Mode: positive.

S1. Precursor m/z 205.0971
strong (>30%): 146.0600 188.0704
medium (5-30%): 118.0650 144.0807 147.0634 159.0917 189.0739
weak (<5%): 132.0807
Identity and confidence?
Tryptophan, C11H12N2O2, [M+H]+, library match (level 2). SMILES NC(Cc1c[nH]c2ccccc12)C(=O)O The isomer O=C(O)CNCc1c[nH]c2ccccc12 fits about as well. Belongs to Organoheterocyclic compounds > Indoles and derivatives. It comes off at 1.1 min.
Assigned peaks: m/z 118.0650 C8H8N+ loss of C3H5NO2; m/z 132.0807 C9H10N+ loss of C2H3NO2; m/z 144.0807 C10H10N+ loss of CH3NO2; m/z 146.0600 C9H8NO+ loss of C2H5NO; m/z 159.0917 C10H11N2+ loss of CH2O2; m/z 188.0704 C11H10NO2+ loss of NH3

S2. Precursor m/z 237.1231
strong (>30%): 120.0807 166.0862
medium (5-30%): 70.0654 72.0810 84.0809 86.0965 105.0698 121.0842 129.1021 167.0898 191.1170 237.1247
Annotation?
Ion formula C12H17N2O3+; adduct and structure open. Likely class: Carboxylic acids and derivatives. Estimated probability 1.00. It comes off at 1.1 min.
Assigned peaks: m/z 70.0654 C4H8N+ loss of C8H9NO3; m/z 72.0810 C4H10N+ loss of C8H7NO3; m/z 84.0809 C5H10N+ loss of C7H7NO3; m/z 86.0965 C5H12N+ loss of C7H5NO3; m/z 105.0698 C8H9+ loss of C4H8N2O3; m/z 166.0862 C9H12NO2+ loss of C3H5NO; m/z 191.1170 C11H15N2O+ loss of CH2O2; m/z 237.1247 C12H17N2O3+ precursor

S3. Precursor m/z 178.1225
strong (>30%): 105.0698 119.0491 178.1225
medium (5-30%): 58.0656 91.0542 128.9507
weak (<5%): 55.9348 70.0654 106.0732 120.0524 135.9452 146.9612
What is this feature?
Likely formula C11H15NO ([M+H]+, ion C11H16NO+). Estimated probability 0.99. It comes off at 1.1 min.
Assigned peaks: m/z 58.0656 C3H8N+ loss of C8H8O; m/z 70.0654 C4H8N+ loss of C7H8O; m/z 91.0542 C7H7+ loss of C4H9NO; m/z 105.0698 C8H9+ loss of C3H7NO; m/z 119.0491 C8H7O+ loss of C3H9N; m/z 178.1225 C11H16NO+ precursor
Possible structures (probability): Metamfepramone, CC(C(=O)c1ccccc1)N(C)C as [M+H]+ (0.34); [(E)-2-(4-hydroxyphenyl)ethenyl]-trimethylazanium, C[N+](C)(C)C=Cc1ccc(O)cc1 as [M]+ (0.11); (2,2-dimethyl-3-nitrosopropyl)benzene, CC(C)(CN=O)Cc1ccccc1 as [M+H]+ (0.07); other (0.48)

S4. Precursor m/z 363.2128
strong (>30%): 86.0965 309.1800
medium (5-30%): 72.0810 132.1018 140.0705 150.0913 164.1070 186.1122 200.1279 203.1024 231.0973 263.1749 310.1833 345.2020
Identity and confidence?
Likely formula C16H30N2O7 ([M+H]+, ion C16H31N2O7+). Estimated probability 0.94. It comes off at 1.2 min.
Assigned peaks: m/z 72.0810 C4H10N+; m/z 86.0965 C5H12N+; m/z 132.1018 C6H14NO2+; m/z 140.0705 C7H10NO2+; m/z 150.0913 C9H12NO+; m/z 164.1070 C10H14NO+ loss of C6H17NO6; m/z 186.1122 C9H16NO3+ loss of C7H15NO4; m/z 200.1279 C10H18NO3+ loss of C6H13NO4; m/z 203.1024 C8H15N2O4+ loss of C8H16O3; m/z 231.0973 C9H15N2O5+ loss of C7H16O2; m/z 263.1749 C15H23N2O2+ loss of CH8O5; m/z 309.1800 C16H25N2O4+ loss of 3 H2O; m/z 345.2020 C16H29N2O6+ loss of H2O

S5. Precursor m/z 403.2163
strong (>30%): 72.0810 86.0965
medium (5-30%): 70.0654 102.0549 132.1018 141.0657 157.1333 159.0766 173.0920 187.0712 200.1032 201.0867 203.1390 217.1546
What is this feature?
Likely formula C17H30N4O7 ([M+H]+, ion C17H31N4O7+). Likely class: Polypeptides. Estimated probability 0.95. It comes off at 1.2 min.
Assigned peaks: m/z 70.0654 C4H8N+; m/z 72.0810 C4H10N+; m/z 86.0965 C5H12N+; m/z 102.0549 C4H8NO2+; m/z 132.1018 C6H14NO2+; m/z 141.0657 C6H9N2O2+; m/z 157.1333 C8H17N2O+; m/z 159.0766 C6H11N2O3+; m/z 173.0920 C7H13N2O3+; m/z 187.0712 C7H11N2O4+; m/z 200.1032 C8H14N3O3+; m/z 201.0867 C8H13N2O4+; m/z 203.1390 C9H19N2O3+; m/z 217.1546 C10H21N2O3+ loss of C7H10N2O4

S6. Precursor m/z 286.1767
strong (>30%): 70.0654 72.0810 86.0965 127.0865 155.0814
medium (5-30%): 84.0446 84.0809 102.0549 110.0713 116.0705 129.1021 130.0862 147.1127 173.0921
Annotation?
Likely formula C13H23N3O4 ([M+H]+, ion C13H24N3O4+). Estimated probability 0.95. It comes off at 1.3 min.
Assigned peaks: m/z 70.0654 C4H8N+; m/z 72.0810 C4H10N+; m/z 84.0446 C4H6NO+; m/z 84.0809 C5H10N+; m/z 86.0965 C5H12N+; m/z 102.0549 C4H8NO2+ loss of C9H16N2O2; m/z 110.0713 C5H8N3+ loss of C8H16O4; m/z 116.0705 C5H10NO2+ loss of C8H14N2O2; m/z 127.0865 C6H11N2O+ loss of C7H13NO3; m/z 130.0862 C6H12NO2+ loss of C7H12N2O2; m/z 147.1127 C6H15N2O2+ loss of C7H9NO2; m/z 155.0814 C7H11N2O2+ loss of C6H13NO2; m/z 173.0921 C7H13N2O3+ loss of C6H11NO
Possible structures for C13H23N3O4 [M+H]+ (probability): Gly-Pro-Ile, CCC(C)C(NC(=O)C1CCCN1C(=O)CN)C(=O)O (0.15); Gly-Pro-Leu, CC(C)CC(NC(=O)C1CCCN1C(=O)CN)C(=O)O (0.10); other (0.75)

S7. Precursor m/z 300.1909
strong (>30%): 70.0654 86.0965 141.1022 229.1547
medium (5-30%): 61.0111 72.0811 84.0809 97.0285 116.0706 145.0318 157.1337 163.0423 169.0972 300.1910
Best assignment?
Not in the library, but it fragments like diprotin A (CCC(C)C(N)C(=O)N1CCCC1C(=O)NC(C(=O)O)C(C)CC) offset by -42.0470 = -C3H6. That gives C14H25N3O4 ([M+H]+). The formula is firmer than the structure. It comes off at 1.4 min.
Assigned peaks: m/z 70.0654 C4H8N+; m/z 72.0811 C4H10N+; m/z 84.0809 C5H10N+; m/z 86.0965 C5H12N+; m/z 116.0706 C5H10NO2+ loss of C9H16N2O2; m/z 141.1022 C7H13N2O+ loss of C7H13NO3; m/z 169.0972 C8H13N2O2+ loss of C6H13NO2; m/z 229.1547 C11H21N2O3+ loss of C3H5NO; m/z 300.1910 C14H26N3O4+ precursor

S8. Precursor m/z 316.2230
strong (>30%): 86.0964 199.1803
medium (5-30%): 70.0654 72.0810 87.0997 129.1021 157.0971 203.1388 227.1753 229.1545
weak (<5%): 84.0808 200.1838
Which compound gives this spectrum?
Likely formula C15H29N3O4 ([M+H]+, ion C15H30N3O4+). Estimated probability 0.95. It comes off at 1.4 min.
Assigned peaks: m/z 70.0654 C4H8N+; m/z 72.0810 C4H10N+; m/z 84.0808 C5H10N+; m/z 86.0964 C5H12N+; m/z 157.0971 C7H13N2O2+ loss of C8H17NO2; m/z 199.1803 C11H23N2O+ loss of C4H7NO3; m/z 203.1388 C9H19N2O3+ loss of C6H11NO; m/z 227.1753 C12H23N2O2+ loss of C3H7NO2; m/z 229.1545 C11H21N2O3+ loss of C4H9NO

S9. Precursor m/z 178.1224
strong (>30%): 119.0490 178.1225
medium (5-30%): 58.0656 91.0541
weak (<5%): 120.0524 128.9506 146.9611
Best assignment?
Ion formula C11H16NO+; adduct and structure open. Estimated probability 1.00. It comes off at 1.5 min.
Assigned peaks: m/z 58.0656 C3H8N+ loss of C8H8O; m/z 91.0541 C7H7+ loss of C4H9NO; m/z 119.0490 C8H7O+ loss of C3H9N; m/z 178.1225 C11H16NO+ precursor
Possible structures for C11H16NO [M]+ (probability): (3-formylphenyl)methyl-trimethylazanium, C[N+](C)(C)Cc1cccc(C=O)c1 (0.34); (2-formylphenyl)methyl-trimethylazanium, C[N+](C)(C)Cc1ccccc1C=O (0.27); trimethyl(phenacyl)azanium, C[N+](C)(C)CC(=O)c1ccccc1 (0.16); (4-formylphenyl)methyl-trimethylazanium, C[N+](C)(C)Cc1ccc(C=O)cc1 (0.04); other (0.19)

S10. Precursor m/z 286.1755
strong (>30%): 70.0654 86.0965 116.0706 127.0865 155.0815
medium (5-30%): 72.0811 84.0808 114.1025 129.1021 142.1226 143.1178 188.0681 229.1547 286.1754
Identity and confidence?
Likely formula C13H23N3O4 ([M+H]+, ion C13H24N3O4+). Estimated probability 0.96. It comes off at 1.5 min.
Assigned peaks: m/z 70.0654 C4H8N+; m/z 72.0811 C4H10N+; m/z 84.0808 C5H10N+; m/z 86.0965 C5H12N+; m/z 114.1025 C5H12N3+ loss of C8H12O4; m/z 116.0706 C5H10NO2+ loss of C8H14N2O2; m/z 127.0865 C6H11N2O+ loss of C7H13NO3; m/z 142.1226 C8H16NO+ loss of C5H8N2O3; m/z 143.1178 C7H15N2O+ loss of C6H9NO3; m/z 155.0815 C7H11N2O2+ loss of C6H13NO2; m/z 229.1547 C11H21N2O3+ loss of C2H3NO; m/z 286.1754 C13H24N3O4+ precursor
Possible structures for C13H23N3O4 [M+H]+ (probability): Gly-Pro-Ile, CCC(C)C(NC(=O)C1CCCN1C(=O)CN)C(=O)O (0.15); Gly-Pro-Leu, CC(C)CC(NC(=O)C1CCCN1C(=O)CN)C(=O)O (0.10); other (0.75)

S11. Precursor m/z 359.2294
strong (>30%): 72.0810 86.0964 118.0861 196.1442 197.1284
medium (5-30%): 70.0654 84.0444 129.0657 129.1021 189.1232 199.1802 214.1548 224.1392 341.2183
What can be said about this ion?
Likely formula C16H30N4O5 ([M+H]+, ion C16H31N4O5+). Estimated probability 0.99. It comes off at 1.6 min.
Assigned peaks: m/z 70.0654 C4H8N+; m/z 72.0810 C4H10N+; m/z 84.0444 C4H6NO+; m/z 86.0964 C5H12N+; m/z 118.0861 C5H12NO2+; m/z 129.0657 C5H9N2O2+; m/z 189.1232 C8H17N2O3+ loss of C8H14N2O2; m/z 196.1442 C10H18N3O+ loss of C6H13NO4; m/z 197.1284 C10H17N2O2+ loss of C6H14N2O3; m/z 199.1802 C11H23N2O+ loss of C5H8N2O4; m/z 214.1548 C10H20N3O2+ loss of C6H11NO3; m/z 224.1392 C11H18N3O2+ loss of C5H13NO3; m/z 341.2183 C16H29N4O4+ loss of H2O
Possible structures for C16H30N4O5 [M+H]+ (probability): Gln-Leu-Val, CC(C)CC(NC(=O)C(N)CCC(N)=O)C(=O)NC(C(=O)O)C(C)C (0.12); Gln-Ile-Val, CCC(C)C(NC(=O)C(N)CCC(N)=O)C(=O)NC(C(=O)O)C(C)C (0.08); other (0.80)

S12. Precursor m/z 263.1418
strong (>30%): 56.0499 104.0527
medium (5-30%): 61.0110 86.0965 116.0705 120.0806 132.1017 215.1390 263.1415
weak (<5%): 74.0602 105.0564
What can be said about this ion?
Ion formula C11H23N2O3S+; adduct and structure open. Likely class: Carboxylic acids and derivatives. Estimated probability 1.00. It comes off at 1.6 min.
Assigned peaks: m/z 56.0499 C3H6N+; m/z 61.0110 C2H5S+; m/z 74.0602 C3H8NO+ loss of C8H15NO2S; m/z 86.0965 C5H12N+ loss of C6H11NO3S; m/z 104.0527 C4H10NS+ loss of C7H13NO3; m/z 116.0705 C5H10NO2+ loss of C6H13NOS; m/z 132.1017 C6H14NO2+ loss of C5H9NOS; m/z 215.1390 C10H19N2O3+ loss of CH4S; m/z 263.1415 C11H23N2O3S+ precursor

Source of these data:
Source: Mus musculus
MS platform: Q Exactive
Material: feces
Strain: C57BL/6N
Method: C18 UHPLC, Q Exactive, positive mode
Study: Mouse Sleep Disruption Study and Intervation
